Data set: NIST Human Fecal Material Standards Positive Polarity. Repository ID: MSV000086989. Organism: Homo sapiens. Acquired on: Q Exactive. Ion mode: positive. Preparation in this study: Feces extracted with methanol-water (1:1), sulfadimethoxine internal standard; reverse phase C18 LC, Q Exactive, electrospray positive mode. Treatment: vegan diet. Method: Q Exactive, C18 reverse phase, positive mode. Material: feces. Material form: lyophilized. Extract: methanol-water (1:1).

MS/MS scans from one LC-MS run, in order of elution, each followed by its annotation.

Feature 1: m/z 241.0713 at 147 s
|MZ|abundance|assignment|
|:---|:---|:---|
|81.034|10|C5H5O+|
|107.049|14|C7H7O+|
|135.045|12|C8H7O2+|
|149.060|6|C9H9O2+ loss of C2H4O4|
|163.039|11|C9H7O3+ loss of C2H6O3|
|167.034|10|C8H7O4+ loss of C3H6O2|
|177.055|9|C10H9O3+ loss of CH2O2 + H2O|
|177.092|14||
|181.050|17|C9H9O4+ loss of C2H4O2|
|195.066|15|C10H11O4+ loss of CH2O2|
|205.050|7|C11H9O4+ loss of 2 H2O|
|207.066|13||
|223.061|100|C11H11O5+ loss of H2O|
|224.064|14||
What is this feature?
Likely formula C11H12O6 ([M+H]+, ion C11H13O6+). (p = 0.98)

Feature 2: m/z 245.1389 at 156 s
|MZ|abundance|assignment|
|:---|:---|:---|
|72.081|15||
|86.097|9||
|119.086|6|C9H11+|
|121.102|100|C9H13+|
|122.105|11||
|135.117|4|C10H15+|
|145.102|4|C11H13+|
|146.118|11||
|149.097|6|C10H13O+ loss of C2H8O4|
|163.112|21|C11H15O+ loss of CH6O4|
|181.123|15|C11H17O2+ loss of CH2O2 + H2O|
|191.107|25|C12H15O2+ loss of 3 H2O|
|209.118|8|C12H17O3+ loss of 2 H2O|
|227.128|14|C12H19O4+ loss of H2O|
Annotation?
Likely formula C12H20O5 ([M+H]+, ion C12H21O5+). (p = 0.99)

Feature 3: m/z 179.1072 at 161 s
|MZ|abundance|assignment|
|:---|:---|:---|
|80.050|4||
|91.054|19|C7H7+ loss of C4H8O2|
|105.070|4|C8H9+ loss of C3H6O2|
|117.070|6|C9H9+ loss of C2H6O2|
|119.086|100|C9H11+ loss of C2H4O2|
|120.089|9||
|121.102|11|C9H13+ loss of C2H2O2|
|133.102|31|C10H13+ loss of CH2O2|
|137.097|11|C9H13O+ loss of C2H2O|
|161.096|14|C11H13O+ loss of H2O|
|179.107|19|C11H15O2+ (precursor)|
What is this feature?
Ion formula C11H15O2+; adduct and structure open. (p = 1.00)

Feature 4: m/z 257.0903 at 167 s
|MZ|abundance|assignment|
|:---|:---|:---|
|55.055|4|C4H7+|
|70.066|9|C4H8N+|
|72.081|5|C4H10N+|
|83.049|4|C5H7O+|
|84.081|5|C5H10N+|
|86.097|12||
|97.101|4||
|111.044|4|C6H7O2+|
|116.071|22|C5H10NO2+|
|121.065|4|C8H9O+|
|158.118|12||
|212.129|7||
|240.160|20||
|257.090|100|C12H14N2NaO3+ (precursor)|
What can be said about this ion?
Ion formula C12H14N2NaO3+; adduct and structure open. Another ion of the same compound would help confirm this. (p = 0.94)

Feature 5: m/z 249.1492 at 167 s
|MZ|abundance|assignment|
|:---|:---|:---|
|59.050|24|C3H7O+|
|105.070|32|C8H9+|
|107.086|34|C8H11+|
|119.086|44|C9H11+|
|131.086|19|C10H11+|
|145.102|45|C11H13+|
|150.128|53||
|161.133|20|C12H17+ loss of C3H4O3|
|163.112|51|C11H15O+ loss of C4H6O2|
|185.133|21|C14H17+ loss of CH2O2 + H2O|
|189.128|81|C13H17O+ loss of C2H4O2|
|203.144|50|C14H19O+ loss of CH2O2|
|231.138|100|C15H19O2+ loss of H2O|
|249.149|25|C15H21O3+ (precursor)|
Annotation?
Ion formula C15H21O3+; adduct and structure open. (p = 1.00)

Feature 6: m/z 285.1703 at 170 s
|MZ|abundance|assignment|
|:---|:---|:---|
|69.070|16|C5H9+|
|73.065|17|C4H9O+|
|97.065|12|C6H9O+|
|115.076|100|C6H11O2+|
|119.086|49|C9H11+|
|157.102|12|C12H13+|
|159.117|77|C12H15+|
|160.121|12||
|161.133|12|C12H17+|
|163.112|11|C11H15O+|
|203.144|83|C14H19O+ loss of CH6O4|
|204.147|13||
|221.154|17|C14H21O2+ loss of CH2O2 + H2O|
|231.139|18|C15H19O2+ loss of 3 H2O|
Identity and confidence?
Likely formula C15H24O5 ([M+H]+, ion C15H25O5+). (p = 0.77)

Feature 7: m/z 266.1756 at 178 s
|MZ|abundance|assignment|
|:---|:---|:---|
|55.055|18|C4H7+|
|59.050|3|C3H7O+|
|83.049|6|C5H7O+|
|101.060|26|C5H9O2+|
|122.072|3||
|149.097|3|C10H13O+|
|166.123|62|C10H16NO+|
|167.126|7||
|249.149|4|C15H21O3+ loss of NH3|
|266.176|100|C15H24NO3+ (precursor)|
Best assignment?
Ion formula C15H24NO3+; adduct and structure open. (p = 0.98)

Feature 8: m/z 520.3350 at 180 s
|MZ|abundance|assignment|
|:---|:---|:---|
|70.066|6||
|72.081|6||
|86.097|13||
|87.044|8|C4H7O2+|
|89.060|100|C4H9O2+|
|133.086|70|C6H13O3+|
|177.113|16|C8H17O4+|
|180.102|8|C10H14NO2+|
|361.141|5||
Best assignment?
Ion formula C22H50NO12+; adduct and structure open. Class: Organooxygen compounds. (p = 0.98)

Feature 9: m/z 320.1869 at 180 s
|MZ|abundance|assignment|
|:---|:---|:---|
|108.081|20||
|124.113|19||
|126.092|13||
|133.065|100|C9H9O+|
|134.069|13||
|147.081|21|C10H11O+|
|168.102|18|C9H14NO2+|
|173.097|26|C12H13O+|
|180.102|26|C10H14NO2+|
|191.107|12|C12H15O2+|
|196.098|58|C10H14NO3+|
|239.107|12|C16H15O2+ loss of C2H11NO2|
|258.113|15|C15H16NO3+ loss of C3H10O|
|285.124|42||
Annotation?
Ion formula C18H26NO4+; adduct and structure open. (p = 1.00)

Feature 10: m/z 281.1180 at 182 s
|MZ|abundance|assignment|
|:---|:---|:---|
|107.049|73|C7H7O+|
|108.053|7||
|120.081|10||
|121.085|11||
|133.065|31|C9H9O+|
|145.065|15|C10H9O+|
|159.081|5|C11H11O+|
|161.060|15|C10H9O2+|
|187.076|26|C12H11O2+ loss of C6H6O|
|219.113|8||
|239.107|9|C16H15O2+ loss of C2H2O|
|263.107|29|C18H15O2+ loss of H2O|
|264.111|6||
|281.118|100|C18H17O3+ (precursor)|
What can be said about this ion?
Level 4: C18H17O3+.

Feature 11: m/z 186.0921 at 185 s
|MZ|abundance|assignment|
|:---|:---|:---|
|81.070|6|C6H9+|
|83.086|4||
|84.045|4|C4H6NO+|
|91.054|100|C7H7+ loss of C5H5NO|
|92.058|7||
|105.935|7||
|116.952|8||
|117.960|6||
|119.976|5||
|126.056|5||
|126.092|10||
|158.097|45|C11H12N+ loss of CO|
|163.941|6||
|186.092|37|C12H12NO+ (precursor)|
Which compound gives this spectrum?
Ion formula C12H12NO+; adduct and structure open. (p = 1.00)

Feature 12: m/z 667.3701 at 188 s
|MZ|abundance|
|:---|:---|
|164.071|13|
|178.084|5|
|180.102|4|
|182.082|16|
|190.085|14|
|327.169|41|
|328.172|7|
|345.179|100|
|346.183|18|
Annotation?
Unknown.

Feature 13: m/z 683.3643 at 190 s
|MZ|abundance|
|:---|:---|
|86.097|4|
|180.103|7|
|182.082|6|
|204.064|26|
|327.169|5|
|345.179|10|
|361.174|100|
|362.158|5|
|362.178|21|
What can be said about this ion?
Not annotated.

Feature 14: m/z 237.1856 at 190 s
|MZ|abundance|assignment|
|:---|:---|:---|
|67.055|8|C5H7+|
|69.070|9|C5H9+|
|81.070|32|C6H9+|
|86.097|20||
|95.086|100|C7H11+|
|97.102|8|C7H13+|
|107.086|10|C8H11+|
|109.102|47|C8H13+|
|121.102|27|C9H13+|
|123.117|21|C9H15+|
|126.128|16||
|137.133|9|C10H17+|
|177.164|11|C13H21+ loss of C2H4O2|
|237.185|34|C15H25O2+ (precursor)|
What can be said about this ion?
Level 4: C15H25O2+.

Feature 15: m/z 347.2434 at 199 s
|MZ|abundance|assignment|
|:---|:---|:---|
|81.070|50|C6H9+|
|93.070|29|C7H9+|
|95.086|45|C7H11+|
|107.086|37|C8H11+|
|121.102|36|C9H13+|
|133.102|38|C10H13+|
|180.102|38||
|222.113|31||
|224.092|87||
|224.129|59||
|275.201|100|C18H27O2+ loss of H8O4|
|277.087|38||
|293.212|37|C18H29O3+ loss of 3 H2O|
|295.097|100||
What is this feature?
Likely formula C18H34O6 ([M+H]+, ion C18H35O6+). (p = 0.92)

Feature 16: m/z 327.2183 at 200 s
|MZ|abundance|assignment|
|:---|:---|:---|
|55.055|23|C4H7+|
|81.070|28|C6H9+|
|95.086|21|C7H11+|
|101.060|21|C5H9O2+|
|107.086|19|C8H11+|
|109.065|22|C7H9O+|
|123.081|36|C8H11O+|
|125.097|28|C8H13O+|
|149.097|24|C10H13O+|
|202.085|21||
|227.155|29||
|273.185|27|C18H25O2+ loss of 3 H2O|
|291.196|100|C18H27O3+ loss of 2 H2O|
|292.199|19||
Best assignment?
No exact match. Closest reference: FA 18:2;O3 ([M+H-2H2O]+ 293.2111), shifted by +34.0055 (+H2O2). That gives C18H31O5+. The scaffold is a hypothesis.

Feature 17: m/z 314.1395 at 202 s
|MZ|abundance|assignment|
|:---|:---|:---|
|107.049|7||
|108.045|5||
|121.065|35|C8H9O+|
|123.044|7||
|133.065|43||
|145.029|27|C9H5O2+|
|149.060|5||
|156.077|10||
|158.007|8||
|177.055|100|C10H9O3+|
|178.058|11||
|279.102|5||
|297.112|7||
|314.139|19|C18H20NO4+ (precursor)|
Annotation?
C18H19NO4, [M+H]+: feruloyltyramine or an isomer (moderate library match). COc1cc(C=CC(=O)NCCc2ccc(O)cc2)ccc1O. (Benzenoids > Phenols)

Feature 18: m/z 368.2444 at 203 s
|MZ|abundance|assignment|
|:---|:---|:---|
|166.087|20|C9H12NO2+|
|257.191|30|C18H25O+|
|259.134|16||
|259.206|54|C18H27O+|
|260.210|17||
|269.191|52|C19H25O+ loss of CH9NO4|
|287.129|21||
|287.201|100|C19H27O2+ loss of CH7NO3|
|288.205|24||
|308.126|54||
|315.123|21||
|315.196|78|C20H27O3+ loss of 2 H2O + NH3|
|316.200|19||
|333.207|37|C20H29O4+ loss of H2O + NH3|
Best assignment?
Ion formula C20H34NO5+; adduct and structure open. (p = 1.00)

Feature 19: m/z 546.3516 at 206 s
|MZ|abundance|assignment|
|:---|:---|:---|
|89.060|15|C4H9O2+|
|115.076|100|C6H11O2+|
|116.079|5||
|133.086|7|C6H13O3+|
|168.102|5|C9H14NO2+|
|180.102|22|C10H14NO2+|
|236.150|7|C10H22NO5+|
Which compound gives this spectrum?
Ion formula C24H52NO12+; adduct and structure open. (p = 0.99)

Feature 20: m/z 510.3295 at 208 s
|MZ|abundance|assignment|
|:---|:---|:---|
|67.055|34|C5H7+|
|71.086|32|C5H11+|
|81.034|43|C5H5O+|
|81.070|49|C6H9+|
|95.086|26|C7H11+|
|97.101|32|C7H13+|
|99.081|39|C6H11O+|
|109.029|62|C6H5O2+|
|123.117|38|C9H15+|
|125.097|38|C8H13O+|
|161.133|27|C12H17+|
|180.102|46|C10H14NO2+|
|189.113|39|C9H17O4+|
|277.217|100|C18H29O2+|
Annotation?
Ion formula C24H48NO10+; adduct and structure open. (p = 0.90)

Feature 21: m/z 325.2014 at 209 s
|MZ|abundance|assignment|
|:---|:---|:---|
|95.086|13|C7H11+|
|105.070|12|C8H9+|
|107.086|9|C8H11+|
|123.081|9|C8H11O+|
|133.065|17|C9H9O+|
|147.066|9|C6H11O4+|
|147.081|12|C10H11O+|
|150.092|10||
|202.085|100||
|271.170|9|C18H23O2+ loss of 3 H2O|
|289.180|12|C18H25O3+ loss of 2 H2O|
|291.196|24||
|307.190|9||
|325.200|33|C18H29O5+ (precursor)|
What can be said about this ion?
Best ion formula, uncertain: C18H29O5+. (p = 0.90)

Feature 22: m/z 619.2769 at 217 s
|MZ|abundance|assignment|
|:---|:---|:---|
|122.060|20|C7H8NO+|
|140.071|97|C7H10NO2+|
|141.075|9||
|148.076|96|C9H10NO+|
|149.079|7||
|180.102|14|C10H14NO2+|
|229.134|8|C14H17N2O+|
|287.140|100|C16H19N2O3+|
|288.143|20||
|289.155|66|C16H21N2O3+|
|290.159|11||
|329.185|7||
|434.208|10|C25H28N3O4+|
|435.214|6|C22H31N2O7+|
Annotation?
Likely formula C33H38N4O8 ([M+H]+, ion C33H39N4O8+). Class: Tetrapyrroles and derivatives. (p = 0.90).
Candidates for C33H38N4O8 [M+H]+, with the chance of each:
  C=CC1=C(C)C(Cc2[nH]c(C3c4[nH]c(CC5NC(=O)C(C)=C5CCO)c(C)c4C(=O)C3C(=O)O)c(CCC(=O)O)c2C)NC1=O (in silico): 19%
  something else: 81%

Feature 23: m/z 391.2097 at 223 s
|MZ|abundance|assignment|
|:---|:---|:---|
|57.070|8|C4H9+|
|71.086|13|C5H11+|
|139.037|9|C5H8NaO3+|
|149.024|100|C8H5O3+|
|150.027|9||
|167.034|8|C8H7O4+|
|292.228|8||
|309.258|15||
|310.262|9||
|337.254|8||
|355.264|16||
|356.267|9||
|373.199|21|C20H30NaO5+ loss of H2O|
|391.210|36|C20H32NaO6+ (precursor)|
What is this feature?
Ion formula C20H32NaO6+; adduct and structure open. (p = 0.97)

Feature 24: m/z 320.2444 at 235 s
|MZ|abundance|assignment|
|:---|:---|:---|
|81.070|5|C6H9+|
|93.070|8|C7H9+|
|107.086|8|C8H11+|
|121.102|15|C9H13+|
|133.102|7|C10H13+|
|135.117|8|C10H15+|
|137.097|5|C9H13O+|
|147.117|5|C11H15+|
|151.112|5|C10H15O+|
|213.164|7||
|231.175|7|C16H23O+ loss of H11NO4|
|249.185|100|C16H25O2+ loss of H9NO3|
|250.189|20||
|267.196|21|C16H27O3+ loss of 2 H2O + NH3|
What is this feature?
Likely formula C16H30O5 ([M+NH4]+, ion C16H34NO5+). (p = 0.99)

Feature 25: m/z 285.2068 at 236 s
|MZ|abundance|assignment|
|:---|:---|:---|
|67.055|16|C5H7+|
|81.070|21|C6H9+|
|93.070|38|C7H9+|
|95.086|18|C7H11+|
|107.086|32|C8H11+|
|112.076|30||
|121.102|52|C9H13+|
|135.117|26|C10H15+|
|213.164|19|C16H21+ loss of H8O4|
|226.123|26||
|240.196|23||
|249.185|100|C16H25O2+ loss of 2 H2O|
|250.189|20||
|285.205|17|C16H29O4+ (precursor)|
What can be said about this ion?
Ion formula C16H29O4+; adduct and structure open. (p = 1.00)

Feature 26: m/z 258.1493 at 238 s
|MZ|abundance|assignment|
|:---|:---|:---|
|69.070|5|C5H9+|
|86.097|6|C5H12N+|
|107.049|10|C7H7O+|
|112.076|7|C6H10NO+|
|121.065|11|C8H9O+|
|137.060|4|C8H9O2+|
|145.065|8|C10H9O+|
|149.060|26|C9H9O2+|
|152.107|5|C9H14NO+|
|165.055|5||
|173.060|100|C11H9O2+ loss of C5H11N|
|174.064|15||
|258.149|85|C16H20NO2+ (precursor)|
Identity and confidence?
Ion formula C16H20NO2+; adduct and structure open. Class: Piperidines. (p = 1.00)

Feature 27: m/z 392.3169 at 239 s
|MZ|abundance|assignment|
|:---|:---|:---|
|81.070|22|C6H9+|
|95.086|20|C7H11+|
|107.086|17|C8H11+|
|109.102|22|C8H13+|
|135.117|21|C10H15+|
|147.117|20|C11H15+|
|149.024|26|C8H5O3+|
|149.133|18|C11H17+|
|161.133|18|C12H17+|
|357.280|77|C24H37O2+ loss of H2O + NH3|
|358.283|22||
|374.306|100|C24H40NO2+ loss of H2O|
|375.310|28||
|392.317|33|C24H42NO3+ (precursor)|
What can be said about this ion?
Ion formula C24H42NO3+; adduct and structure open. (p = 1.00)

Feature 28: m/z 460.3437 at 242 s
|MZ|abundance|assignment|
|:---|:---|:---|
|81.070|6|C6H9+|
|93.070|8|C7H9+|
|95.086|4|C7H11+|
|96.081|7|C6H10N+|
|121.102|4|C9H13+|
|124.113|100|C8H14N+|
|125.116|10||
|130.066|18|C9H8N+|
|133.102|5|C10H13+|
|142.123|18|C8H16NO+|
|238.144|4|C13H20NO3+|
|273.123|5||
|333.145|7||
|460.343|9|C28H46NO4+ (precursor)|
What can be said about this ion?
Formula only (level 4): ion C28H46NO4+; adduct uncertain.

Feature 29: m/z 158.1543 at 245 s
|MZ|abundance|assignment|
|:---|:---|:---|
|57.070|7|C4H9+|
|90.977|7||
|102.092|35|C5H12NO+ loss of C4H8|
|103.095|2||
|106.992|3||
|113.964|2||
|125.003|2||
|158.154|100|C9H20NO+ (precursor)|
What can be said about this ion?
Ion formula C9H20NO+; adduct and structure open. (p = 1.00)

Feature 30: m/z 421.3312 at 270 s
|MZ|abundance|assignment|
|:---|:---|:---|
|67.055|37|C5H7+|
|81.070|46|C6H9+|
|95.086|84|C7H11+|
|107.086|44|C8H11+|
|109.102|36|C8H13+|
|113.096|34|C7H13O+|
|114.092|39||
|121.102|33|C9H13+|
|133.102|37|C10H13+|
|147.118|44|C11H15+|
|263.082|49||
|367.300|88|C26H39O+ loss of 3 H2O|
|385.311|100|C26H41O2+ loss of 2 H2O|
|403.296|76||
Annotation?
Ion formula C26H45O4+; adduct and structure open. Class: Steroids and steroid derivatives. (p = 1.00)

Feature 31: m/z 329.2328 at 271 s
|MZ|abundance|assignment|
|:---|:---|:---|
|67.055|45|C5H7+|
|81.070|90|C6H9+|
|93.070|52|C7H9+|
|95.086|96|C7H11+|
|107.086|43|C8H11+|
|109.102|64|C8H13+|
|121.102|62|C9H13+|
|133.102|38|C10H13+|
|135.117|46|C10H15+|
|212.238|44||
|275.201|66|C18H27O2+ loss of 3 H2O|
|277.217|82||
|293.212|100|C18H29O3+ loss of 2 H2O|
|295.228|45||
Identity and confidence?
Ion formula C18H33O5+; adduct and structure open. Class: Fatty Acyls. (p = 1.00)

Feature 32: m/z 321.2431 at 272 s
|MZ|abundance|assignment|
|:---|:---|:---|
|81.070|51|C6H9+|
|95.086|57|C7H11+|
|99.044|21|C5H7O2+|
|107.086|21|C8H11+|
|109.102|28|C8H13+|
|121.102|60|C9H13+|
|135.117|34|C10H15+|
|139.076|22|C8H11O2+|
|161.133|21|C12H17+|
|189.164|25|C14H21+|
|191.180|100|C14H23+|
|192.184|21||
|229.196|25||
|303.233|58|C20H31O2+ loss of H2O|
Identity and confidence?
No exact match. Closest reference: FA 20:3 ([M+H-H2O]+ 289.2526), shifted by +31.9898 (+O2). Ion formula C20H33O3+. The scaffold is a hypothesis.

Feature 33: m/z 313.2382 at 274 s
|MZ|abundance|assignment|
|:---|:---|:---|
|67.055|51|C5H7+|
|81.070|100|C6H9+|
|83.086|35|C6H11+|
|93.070|47|C7H9+|
|95.086|100|C7H11+|
|107.086|37|C8H11+|
|109.102|59|C8H13+|
|119.086|31|C9H11+|
|121.102|66|C9H13+|
|135.117|48|C10H15+|
|147.117|34|C11H15+|
|277.216|34|C18H29O2+ loss of 2 H2O|
|279.233|38||
|313.236|42|C18H33O4+ (precursor)|
Which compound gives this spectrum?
Level 3: related to FA 18:2;O, with +O (+15.9949 Da). Ion C18H33O4+, neutral C18H32O4. Suggests an extra oxygen (hydroxylated or oxidized form). The link is tentative.
